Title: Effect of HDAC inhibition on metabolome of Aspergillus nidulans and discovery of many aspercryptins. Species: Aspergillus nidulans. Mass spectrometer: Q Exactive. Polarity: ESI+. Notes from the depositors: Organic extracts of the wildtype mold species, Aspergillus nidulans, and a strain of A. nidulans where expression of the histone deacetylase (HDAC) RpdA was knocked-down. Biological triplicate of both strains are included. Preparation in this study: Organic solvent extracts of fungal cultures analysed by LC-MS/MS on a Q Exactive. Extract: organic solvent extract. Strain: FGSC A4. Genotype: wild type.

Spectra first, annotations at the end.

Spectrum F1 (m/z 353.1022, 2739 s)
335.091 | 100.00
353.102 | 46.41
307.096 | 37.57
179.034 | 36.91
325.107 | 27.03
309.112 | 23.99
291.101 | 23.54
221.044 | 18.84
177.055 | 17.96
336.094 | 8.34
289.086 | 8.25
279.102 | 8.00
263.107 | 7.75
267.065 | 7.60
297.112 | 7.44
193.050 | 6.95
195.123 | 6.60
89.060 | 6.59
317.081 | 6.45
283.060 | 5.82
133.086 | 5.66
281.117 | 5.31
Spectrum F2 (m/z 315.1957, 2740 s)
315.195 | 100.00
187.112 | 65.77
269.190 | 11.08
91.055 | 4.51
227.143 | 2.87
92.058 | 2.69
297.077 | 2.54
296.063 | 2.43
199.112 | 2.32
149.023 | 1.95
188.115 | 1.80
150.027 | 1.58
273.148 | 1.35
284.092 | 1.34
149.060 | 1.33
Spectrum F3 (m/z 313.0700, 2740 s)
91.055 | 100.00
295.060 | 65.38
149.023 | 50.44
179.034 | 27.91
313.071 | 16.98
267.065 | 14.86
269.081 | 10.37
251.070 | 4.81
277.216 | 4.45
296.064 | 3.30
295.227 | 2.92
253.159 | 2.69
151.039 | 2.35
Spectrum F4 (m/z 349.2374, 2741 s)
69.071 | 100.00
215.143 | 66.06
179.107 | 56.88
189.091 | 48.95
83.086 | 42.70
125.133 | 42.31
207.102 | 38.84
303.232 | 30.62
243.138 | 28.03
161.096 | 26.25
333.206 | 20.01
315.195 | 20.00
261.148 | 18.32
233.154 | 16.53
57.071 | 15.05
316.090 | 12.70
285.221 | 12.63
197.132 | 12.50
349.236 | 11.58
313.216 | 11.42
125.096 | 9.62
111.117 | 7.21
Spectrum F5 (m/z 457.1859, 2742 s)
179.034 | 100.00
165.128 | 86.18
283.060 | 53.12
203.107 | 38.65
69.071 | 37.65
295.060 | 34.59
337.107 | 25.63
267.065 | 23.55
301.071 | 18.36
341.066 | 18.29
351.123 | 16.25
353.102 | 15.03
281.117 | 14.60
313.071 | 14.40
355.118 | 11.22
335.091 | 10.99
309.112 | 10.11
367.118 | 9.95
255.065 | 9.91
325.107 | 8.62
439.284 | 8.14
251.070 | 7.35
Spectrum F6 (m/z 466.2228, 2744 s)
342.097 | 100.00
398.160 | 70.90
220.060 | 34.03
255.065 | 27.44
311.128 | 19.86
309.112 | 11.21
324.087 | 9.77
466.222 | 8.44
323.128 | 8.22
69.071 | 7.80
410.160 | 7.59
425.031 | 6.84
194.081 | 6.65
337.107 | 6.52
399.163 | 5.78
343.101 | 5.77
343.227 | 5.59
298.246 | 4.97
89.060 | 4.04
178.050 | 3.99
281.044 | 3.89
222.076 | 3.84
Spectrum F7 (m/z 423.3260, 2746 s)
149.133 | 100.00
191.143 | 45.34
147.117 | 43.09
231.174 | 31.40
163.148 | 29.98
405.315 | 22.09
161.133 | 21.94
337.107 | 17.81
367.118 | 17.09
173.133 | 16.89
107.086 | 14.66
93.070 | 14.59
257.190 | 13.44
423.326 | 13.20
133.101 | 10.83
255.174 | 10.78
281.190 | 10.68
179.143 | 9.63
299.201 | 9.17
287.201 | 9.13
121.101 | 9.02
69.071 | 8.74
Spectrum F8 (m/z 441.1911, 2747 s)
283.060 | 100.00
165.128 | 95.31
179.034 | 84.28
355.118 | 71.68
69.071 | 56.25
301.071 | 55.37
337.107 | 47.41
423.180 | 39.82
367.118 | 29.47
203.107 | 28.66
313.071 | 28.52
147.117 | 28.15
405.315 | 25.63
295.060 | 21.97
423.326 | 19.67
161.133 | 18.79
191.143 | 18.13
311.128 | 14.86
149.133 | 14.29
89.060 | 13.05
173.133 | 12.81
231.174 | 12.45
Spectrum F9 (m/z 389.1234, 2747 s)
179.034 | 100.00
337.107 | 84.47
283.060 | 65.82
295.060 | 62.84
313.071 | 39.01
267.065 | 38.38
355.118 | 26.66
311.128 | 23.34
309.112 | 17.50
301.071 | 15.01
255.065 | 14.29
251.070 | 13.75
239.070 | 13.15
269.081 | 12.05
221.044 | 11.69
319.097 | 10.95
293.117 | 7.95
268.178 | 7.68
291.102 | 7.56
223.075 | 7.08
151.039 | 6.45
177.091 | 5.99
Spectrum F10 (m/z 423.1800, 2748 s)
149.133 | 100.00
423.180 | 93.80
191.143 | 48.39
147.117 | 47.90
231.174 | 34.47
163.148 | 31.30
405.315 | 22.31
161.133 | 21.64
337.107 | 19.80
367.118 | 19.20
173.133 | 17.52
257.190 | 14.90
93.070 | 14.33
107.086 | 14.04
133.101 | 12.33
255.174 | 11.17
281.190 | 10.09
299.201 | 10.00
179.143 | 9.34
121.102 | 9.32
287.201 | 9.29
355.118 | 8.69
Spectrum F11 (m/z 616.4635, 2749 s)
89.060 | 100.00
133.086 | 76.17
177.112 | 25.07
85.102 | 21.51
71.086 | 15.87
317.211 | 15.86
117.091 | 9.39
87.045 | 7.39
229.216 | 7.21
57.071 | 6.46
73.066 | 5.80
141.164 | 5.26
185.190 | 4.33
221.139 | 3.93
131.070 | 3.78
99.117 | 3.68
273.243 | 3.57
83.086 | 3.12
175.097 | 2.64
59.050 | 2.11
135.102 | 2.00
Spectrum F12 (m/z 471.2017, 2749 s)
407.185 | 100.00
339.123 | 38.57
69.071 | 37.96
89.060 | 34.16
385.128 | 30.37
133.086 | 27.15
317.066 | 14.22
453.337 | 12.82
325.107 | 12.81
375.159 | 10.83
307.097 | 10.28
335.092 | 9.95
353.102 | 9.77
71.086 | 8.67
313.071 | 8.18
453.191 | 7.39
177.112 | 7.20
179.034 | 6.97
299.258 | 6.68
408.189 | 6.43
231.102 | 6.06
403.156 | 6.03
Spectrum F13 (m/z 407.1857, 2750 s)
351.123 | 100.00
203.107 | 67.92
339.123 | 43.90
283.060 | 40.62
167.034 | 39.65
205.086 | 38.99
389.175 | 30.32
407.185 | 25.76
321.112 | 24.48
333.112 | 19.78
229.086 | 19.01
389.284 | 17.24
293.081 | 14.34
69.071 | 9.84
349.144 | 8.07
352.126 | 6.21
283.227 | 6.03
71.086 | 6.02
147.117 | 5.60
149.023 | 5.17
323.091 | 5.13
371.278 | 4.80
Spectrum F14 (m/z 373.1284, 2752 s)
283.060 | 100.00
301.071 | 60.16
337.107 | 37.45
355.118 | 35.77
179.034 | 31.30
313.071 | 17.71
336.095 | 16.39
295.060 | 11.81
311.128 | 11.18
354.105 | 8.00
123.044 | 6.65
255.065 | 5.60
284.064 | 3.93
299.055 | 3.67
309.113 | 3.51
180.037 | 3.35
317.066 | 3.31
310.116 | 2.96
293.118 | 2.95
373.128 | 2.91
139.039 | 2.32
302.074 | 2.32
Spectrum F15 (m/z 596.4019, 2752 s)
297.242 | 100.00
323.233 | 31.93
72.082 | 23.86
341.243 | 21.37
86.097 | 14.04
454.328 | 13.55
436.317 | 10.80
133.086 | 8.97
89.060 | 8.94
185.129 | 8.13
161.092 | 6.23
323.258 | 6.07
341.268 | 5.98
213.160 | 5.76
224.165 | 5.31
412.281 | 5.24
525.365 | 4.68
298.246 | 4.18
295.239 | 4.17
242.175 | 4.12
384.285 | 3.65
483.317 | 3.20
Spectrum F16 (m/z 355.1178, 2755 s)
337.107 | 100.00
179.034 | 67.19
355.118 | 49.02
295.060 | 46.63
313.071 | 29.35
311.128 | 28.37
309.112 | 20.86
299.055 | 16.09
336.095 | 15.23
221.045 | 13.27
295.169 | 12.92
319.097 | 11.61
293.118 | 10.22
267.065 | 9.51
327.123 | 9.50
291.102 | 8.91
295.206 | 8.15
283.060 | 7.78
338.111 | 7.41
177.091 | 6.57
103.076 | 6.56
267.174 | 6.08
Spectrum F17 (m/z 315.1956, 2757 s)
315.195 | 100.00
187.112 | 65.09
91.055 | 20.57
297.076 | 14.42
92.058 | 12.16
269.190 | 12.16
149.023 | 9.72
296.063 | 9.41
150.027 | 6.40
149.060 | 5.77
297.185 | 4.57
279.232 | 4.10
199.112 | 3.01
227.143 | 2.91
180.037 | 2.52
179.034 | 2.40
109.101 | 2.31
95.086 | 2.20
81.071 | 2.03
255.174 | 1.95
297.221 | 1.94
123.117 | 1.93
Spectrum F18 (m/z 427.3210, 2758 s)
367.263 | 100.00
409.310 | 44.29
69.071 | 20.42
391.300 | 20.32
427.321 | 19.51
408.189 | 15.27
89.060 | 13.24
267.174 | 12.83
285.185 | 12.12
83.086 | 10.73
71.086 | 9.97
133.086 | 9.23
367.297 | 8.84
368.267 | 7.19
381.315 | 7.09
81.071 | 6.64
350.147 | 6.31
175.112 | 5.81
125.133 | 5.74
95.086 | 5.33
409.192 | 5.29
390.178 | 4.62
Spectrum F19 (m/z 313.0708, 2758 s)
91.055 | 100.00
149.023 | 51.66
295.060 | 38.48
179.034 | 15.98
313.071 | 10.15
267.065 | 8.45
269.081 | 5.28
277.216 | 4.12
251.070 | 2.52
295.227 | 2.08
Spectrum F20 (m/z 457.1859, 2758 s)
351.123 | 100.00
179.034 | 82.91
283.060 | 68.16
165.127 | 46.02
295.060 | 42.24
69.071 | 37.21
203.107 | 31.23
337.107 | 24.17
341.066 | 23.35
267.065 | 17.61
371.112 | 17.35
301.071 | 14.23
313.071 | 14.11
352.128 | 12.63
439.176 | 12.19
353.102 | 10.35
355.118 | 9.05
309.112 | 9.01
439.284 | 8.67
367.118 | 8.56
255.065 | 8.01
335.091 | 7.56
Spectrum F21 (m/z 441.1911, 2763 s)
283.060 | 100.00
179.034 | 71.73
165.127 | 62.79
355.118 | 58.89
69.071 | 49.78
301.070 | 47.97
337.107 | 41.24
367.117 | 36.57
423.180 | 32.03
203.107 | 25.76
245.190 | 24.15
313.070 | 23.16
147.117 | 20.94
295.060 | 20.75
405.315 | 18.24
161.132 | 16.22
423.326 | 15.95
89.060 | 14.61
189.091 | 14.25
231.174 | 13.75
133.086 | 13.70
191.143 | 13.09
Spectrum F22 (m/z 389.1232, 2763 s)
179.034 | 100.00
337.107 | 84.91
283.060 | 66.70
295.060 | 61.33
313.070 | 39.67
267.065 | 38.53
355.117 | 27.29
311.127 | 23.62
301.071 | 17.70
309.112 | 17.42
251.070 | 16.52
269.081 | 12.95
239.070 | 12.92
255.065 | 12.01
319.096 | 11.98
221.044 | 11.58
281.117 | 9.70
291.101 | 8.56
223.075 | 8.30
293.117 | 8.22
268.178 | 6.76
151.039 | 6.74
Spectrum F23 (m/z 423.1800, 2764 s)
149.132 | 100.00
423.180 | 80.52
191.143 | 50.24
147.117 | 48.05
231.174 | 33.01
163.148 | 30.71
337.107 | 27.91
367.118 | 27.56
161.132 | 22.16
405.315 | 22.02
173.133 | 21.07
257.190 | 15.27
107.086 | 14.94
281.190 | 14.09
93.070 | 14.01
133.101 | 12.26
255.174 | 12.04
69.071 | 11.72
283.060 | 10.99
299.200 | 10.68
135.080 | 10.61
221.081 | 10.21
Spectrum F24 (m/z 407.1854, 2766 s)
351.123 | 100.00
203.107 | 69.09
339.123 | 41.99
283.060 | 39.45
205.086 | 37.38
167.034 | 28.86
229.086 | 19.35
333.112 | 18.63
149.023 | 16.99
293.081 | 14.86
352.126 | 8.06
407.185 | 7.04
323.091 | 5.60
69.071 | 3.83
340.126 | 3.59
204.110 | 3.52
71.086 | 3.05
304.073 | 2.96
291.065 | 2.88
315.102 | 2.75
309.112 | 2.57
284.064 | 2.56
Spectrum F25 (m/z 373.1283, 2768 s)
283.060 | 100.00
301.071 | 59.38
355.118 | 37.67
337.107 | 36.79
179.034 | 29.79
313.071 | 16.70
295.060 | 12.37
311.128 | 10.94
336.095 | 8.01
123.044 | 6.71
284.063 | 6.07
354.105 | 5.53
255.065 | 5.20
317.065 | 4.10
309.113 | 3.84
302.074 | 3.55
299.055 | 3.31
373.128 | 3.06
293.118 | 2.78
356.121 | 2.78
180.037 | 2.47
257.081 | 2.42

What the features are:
F1 (353.1022): The ion is C20H17O6+. This ion alone may not settle the call. Estimated probability 0.97.
Peaks: 353.102 precursor; 335.091 C20H15O5+; 325.107 C19H17O5+; 317.081 C20H13O4+; 309.112 C19H17O4+; 307.096 C19H15O4+; 297.112 C18H17O4+; 291.101 C19H15O3+; 289.086 C19H13O3+; 283.060 C16H11O5+; 281.117 C18H17O3+; 279.102 C18H15O3+; 267.065 C16H11O4+; 263.107 C18H15O2+; 221.044 C11H9O5+; 193.050 C10H9O4+; 179.034 C9H7O4+; 177.055 C10H9O3+; 89.060 C4H9O2+
F2 (315.1957): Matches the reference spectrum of 1,4a-dimethyl-9-oxo-7-propan-2-yl-3,4,10,10a-tetrahydro-2H-phenanthrene-1-carboxylic acid. Formula C20H26O3, ion [M+H]+, structure CC(C)c1ccc2c(c1)C(=O)CC1C(C)(C(=O)O)CCCC21C. Compound class: Lipids and lipid-like molecules > Prenol lipids. May be an in-source fragment of F4.
Peaks: 315.195 precursor; 273.148 C17H21O3+; 269.190 C19H25O+; 227.143 C16H19O+; 199.112 C14H15O+; 187.112 C13H15O+
F3 (313.0700): The ion is C17H13O6+.
Peaks: 313.071 precursor; 295.060 C17H11O5+; 269.081 C16H13O4+; 267.065 C16H11O4+; 251.070 C16H11O3+; 179.034 C9H7O4+; 149.023 C8H5O3+; 91.055 C7H7+
F4 (349.2374): Ion C21H33O4+, likely [M+H]+ of C21H32O4; structure open. Estimated probability 0.85.
Peaks: 349.236 precursor; 333.206 C20H29O4+; 315.195 C20H27O3+; 313.216 C21H29O2+; 303.232 C20H31O2+; 285.221 C20H29O+; 261.148 C16H21O3+; 233.154 C15H21O2+; 215.143 C15H19O+; 207.102 C12H15O3+; 189.091 C12H13O2+; 179.107 C11H15O2+; 161.096 C11H13O+; 125.133 C9H17+; 125.096 C8H13O+; 111.117 C8H15+; 83.086 C6H11+; 69.071 C5H9+; 57.071 C4H9+
F5 (457.1859): The ion is C25H29O8+.
Peaks: 367.118 C21H19O6+; 355.118 C20H19O6+; 353.102 C20H17O6+; 351.123 C21H19O5+; 341.066 C18H13O7+; 337.107 C20H17O5+; 325.107 C19H17O5+; 313.071 C17H13O6+; 309.112 C19H17O4+; 301.071 C16H13O6+; 295.060 C17H11O5+; 283.060 C16H11O5+; 281.117 C18H17O3+; 267.065 C16H11O4+; 255.065 C15H11O4+; 251.070 C16H11O3+; 203.107 C13H15O2+; 179.034 C9H7O4+; 165.128 C11H17O+; 69.071 C5H9+
F6 (466.2228): Ion C27H32NO6+, likely [M+H]+ of C27H31NO6; structure open. Estimated probability 0.94.
Peaks: 466.222 precursor; 410.160 C23H24NO6+; 398.160 C22H24NO6+; 342.097 C18H16NO6+; 337.107 C20H17O5+; 324.087 C18H14NO5+; 323.128 C20H19O4+; 311.128 C19H19O4+; 309.112 C19H17O4+; 255.065 C15H11O4+; 220.060 C11H10NO4+; 194.081 C10H12NO3+; 69.071 C5H9+
F7 (423.3260): The ion is C29H43O2+. Estimated probability 0.99.
Peaks: 423.326 precursor; 405.315 C29H41O+; 299.201 C20H27O2+; 287.201 C19H27O2+; 281.190 C20H25O+; 257.190 C18H25O+; 255.174 C18H23O+; 231.174 C16H23O+; 191.143 C13H19O+; 179.143 C12H19O+; 173.133 C13H17+; 163.148 C12H19+; 161.133 C12H17+; 149.133 C11H17+; 147.117 C11H15+; 133.101 C10H13+; 121.101 C9H13+; 107.086 C8H11+; 93.070 C7H9+; 69.071 C5H9+
F8 (441.1911): The ion is C25H29O7+. Estimated probability 1.00.
Peaks: 423.180 C25H27O6+; 367.118 C21H19O6+; 355.118 C20H19O6+; 337.107 C20H17O5+; 313.071 C17H13O6+; 311.128 C19H19O4+; 301.071 C16H13O6+; 295.060 C17H11O5+; 283.060 C16H11O5+; 231.174 C16H23O+; 203.107 C13H15O2+; 191.143 C13H19O+; 179.034 C9H7O4+; 173.133 C13H17+; 165.128 C11H17O+; 161.133 C12H17+; 149.133 C11H17+; 147.117 C11H15+; 69.071 C5H9+
F9 (389.1234): Ion C20H21O8+, likely [M+H]+ of C20H20O8; structure open.
Peaks: 313.071 C17H13O6+; 311.128 C19H19O4+; 309.112 C19H17O4+; 301.071 C16H13O6+; 295.060 C17H11O5+; 293.117 C19H17O3+; 291.102 C19H15O3+; 283.060 C16H11O5+; 269.081 C16H13O4+; 267.065 C16H11O4+; 255.065 C15H11O4+; 251.070 C16H11O3+; 239.070 C15H11O3+; 223.075 C15H11O2+; 221.044 C11H9O5+; 179.034 C9H7O4+; 177.091 C11H13O2+; 151.039 C8H7O3+
F10 (423.1800): Best ion formula, uncertain: C25H27O6+. Co-elutes with F8, which gives this ion as a fragment: possibly formed in the source.
Peaks: 423.180 precursor; 367.118 C21H19O6+; 355.118 C20H19O6+; 337.107 C20H17O5+; 255.174 C18H23O+; 191.143 C13H19O+; 179.143 C12H19O+; 173.133 C13H17+; 163.148 C12H19+; 161.133 C12H17+; 149.133 C11H17+; 147.117 C11H15+; 133.101 C10H13+; 121.102 C9H13+; 107.086 C8H11+; 93.070 C7H9+
F11 (616.4635): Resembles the [M+NH4]+ spectrum of Polidocanol (CCCCCCCCCCCCOCCOCCOCCOCCOCCOCCOCCOCCOCCO, m/z 600.4681); the precursor differs by +O. 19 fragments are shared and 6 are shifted. Ion C30H66NO11+, neutral C30H62O11. Most simply an extra oxygen (hydroxylated or oxidized form), position undetermined. The link is tentative.
Peaks: 273.243 C16H33O3+; 229.216 C14H29O2+; 221.139 C10H21O5+; 185.190 C12H25O+; 177.112 C8H17O4+; 175.097 C8H15O4+; 135.102 C6H15O3+; 133.086 C6H13O3+; 131.070 C6H11O3+; 117.091 C6H13O2+; 99.117 C7H15+; 89.060 C4H9O2+; 87.045 C4H7O2+; 85.102 C6H13+; 83.086 C6H11+; 73.066 C4H9O+; 71.086 C5H11+; 59.050 C3H7O+; 57.071 C4H9+
F12 (471.2017): The ion is C26H31O8+.
Peaks: 453.191 C26H29O7+; 407.185 C25H27O5+; 403.156 C25H23O5+; 385.128 C21H21O7+; 375.159 C24H23O4+; 353.102 C20H17O6+; 339.123 C20H19O5+; 325.107 C19H17O5+; 317.066 C16H13O7+; 313.071 C17H13O6+; 307.097 C19H15O4+; 231.102 C14H15O3+; 179.034 C9H7O4+; 177.112 C8H17O4+; 133.086 C6H13O3+; 89.060 C4H9O2+; 71.086 C5H11+; 69.071 C5H9+
F13 (407.1857): The ion is C25H27O5+. Estimated probability 1.00.
Peaks: 407.185 precursor; 389.175 C25H25O4+; 351.123 C21H19O5+; 349.144 C22H21O4+; 339.123 C20H19O5+; 333.112 C21H17O4+; 323.091 C19H15O5+; 321.112 C20H17O4+; 293.081 C18H13O4+; 283.060 C16H11O5+; 229.086 C14H13O3+; 205.086 C12H13O3+; 203.107 C13H15O2+; 167.034 C8H7O4+; 149.023 C8H5O3+; 147.117 C11H15+; 71.086 C5H11+; 69.071 C5H9+
F14 (373.1284): The ion is C20H21O7+.
Peaks: 373.128 precursor; 355.118 C20H19O6+; 337.107 C20H17O5+; 313.071 C17H13O6+; 311.128 C19H19O4+; 301.071 C16H13O6+; 295.060 C17H11O5+; 283.060 C16H11O5+; 255.065 C15H11O4+; 179.034 C9H7O4+; 123.044 C7H7O2+
F15 (596.4019): Ion C30H54N5O7+, likely [M+H]+ of C30H53N5O7; structure open. Class: Peptidomimetics.
Peaks: 525.365 C27H49N4O6+; 454.328 C24H44N3O5+; 436.317 C24H42N3O4+; 412.281 C21H38N3O5+; 341.243 C18H33N2O4+; 323.233 C18H31N2O3+; 297.242 C18H33O3+; 295.239 C17H31N2O2+; 242.175 C13H24NO3+; 224.165 C13H22NO2+; 213.160 C11H21N2O2+; 185.129 C9H17N2O2+; 161.092 C6H13N2O3+; 86.097 C5H12N+; 72.082 C4H10N+
F16 (355.1178): The ion is C20H19O6+. Estimated probability 1.00.
Peaks: 355.118 precursor; 337.107 C20H17O5+; 327.123 C19H19O5+; 319.097 C20H15O4+; 313.071 C17H13O6+; 311.128 C19H19O4+; 309.112 C19H17O4+; 299.055 C16H11O6+; 295.060 C17H11O5+; 293.118 C19H17O3+; 291.102 C19H15O3+; 283.060 C16H11O5+; 267.065 C16H11O4+; 221.045 C11H9O5+; 179.034 C9H7O4+; 177.091 C11H13O2+; 103.076 C5H11O2+
F17 (315.1956): The ion is C20H27O3+. Class: Prenol lipids. Estimated probability 1.00.
Peaks: 315.195 precursor; 297.185 C20H25O2+; 269.190 C19H25O+; 227.143 C16H19O+; 199.112 C14H15O+; 187.112 C13H15O+; 149.060 C9H9O2+; 149.023 C8H5O3+; 91.055 C7H7+
F18 (427.3210): The ion is C28H43O3+. Estimated probability 1.00.
Peaks: 427.321 precursor; 409.310 C28H41O2+; 391.300 C28H39O+; 381.315 C27H41O+; 367.263 C25H35O2+; 285.185 C19H25O2+; 267.174 C19H23O+; 175.112 C12H15O+; 125.133 C9H17+; 95.086 C7H11+; 83.086 C6H11+; 81.071 C6H9+; 71.086 C5H11+; 69.071 C5H9+
F19 (313.0708): The ion is C17H13O6+.
Peaks: 313.071 precursor; 295.060 C17H11O5+; 269.081 C16H13O4+; 267.065 C16H11O4+; 179.034 C9H7O4+; 149.023 C8H5O3+; 91.055 C7H7+
F20 (457.1859): The ion is C25H29O8+.
Peaks: 439.176 C25H27O7+; 371.112 C20H19O7+; 367.118 C21H19O6+; 355.118 C20H19O6+; 353.102 C20H17O6+; 351.123 C21H19O5+; 341.066 C18H13O7+; 337.107 C20H17O5+; 313.071 C17H13O6+; 309.112 C19H17O4+; 301.071 C16H13O6+; 295.060 C17H11O5+; 283.060 C16H11O5+; 267.065 C16H11O4+; 255.065 C15H11O4+; 203.107 C13H15O2+; 179.034 C9H7O4+; 165.127 C11H17O+; 69.071 C5H9+
F21 (441.1911): Ion C25H29O7+, likely [M+H]+ of C25H28O7; structure open. Estimated probability 0.92.
Peaks: 423.180 C25H27O6+; 367.117 C21H19O6+; 355.118 C20H19O6+; 337.107 C20H17O5+; 313.070 C17H13O6+; 301.070 C16H13O6+; 295.060 C17H11O5+; 283.060 C16H11O5+; 245.190 C17H25O+; 231.174 C16H23O+; 203.107 C13H15O2+; 191.143 C13H19O+; 189.091 C12H13O2+; 179.034 C9H7O4+; 165.127 C11H17O+; 161.132 C12H17+; 147.117 C11H15+; 69.071 C5H9+
F22 (389.1232): Ion C20H21O8+, likely [M+H]+ of C20H20O8; structure open.
Peaks: 313.070 C17H13O6+; 311.127 C19H19O4+; 309.112 C19H17O4+; 301.071 C16H13O6+; 295.060 C17H11O5+; 293.117 C19H17O3+; 291.101 C19H15O3+; 283.060 C16H11O5+; 281.117 C18H17O3+; 269.081 C16H13O4+; 267.065 C16H11O4+; 255.065 C15H11O4+; 251.070 C16H11O3+; 239.070 C15H11O3+; 223.075 C15H11O2+; 221.044 C11H9O5+; 179.034 C9H7O4+; 151.039 C8H7O3+
F23 (423.1800): The ion is C25H27O6+. This ion alone may not settle the call.
Peaks: 423.180 precursor; 367.118 C21H19O6+; 337.107 C20H17O5+; 283.060 C16H11O5+; 255.174 C18H23O+; 221.081 C12H13O4+; 191.143 C13H19O+; 173.133 C13H17+; 163.148 C12H19+; 161.132 C12H17+; 149.132 C11H17+; 147.117 C11H15+; 135.080 C9H11O+; 133.101 C10H13+; 107.086 C8H11+; 93.070 C7H9+; 69.071 C5H9+
F24 (407.1854): The ion is C25H27O5+. Estimated probability 1.00.
Peaks: 407.185 precursor; 351.123 C21H19O5+; 339.123 C20H19O5+; 333.112 C21H17O4+; 323.091 C19H15O5+; 293.081 C18H13O4+; 283.060 C16H11O5+; 229.086 C14H13O3+; 205.086 C12H13O3+; 203.107 C13H15O2+; 167.034 C8H7O4+; 149.023 C8H5O3+
F25 (373.1283): The ion is C20H21O7+.
Peaks: 373.128 precursor; 355.118 C20H19O6+; 337.107 C20H17O5+; 317.065 C16H13O7+; 313.071 C17H13O6+; 311.128 C19H19O4+; 301.071 C16H13O6+; 295.060 C17H11O5+; 283.060 C16H11O5+; 255.065 C15H11O4+; 179.034 C9H7O4+; 123.044 C7H7O2+
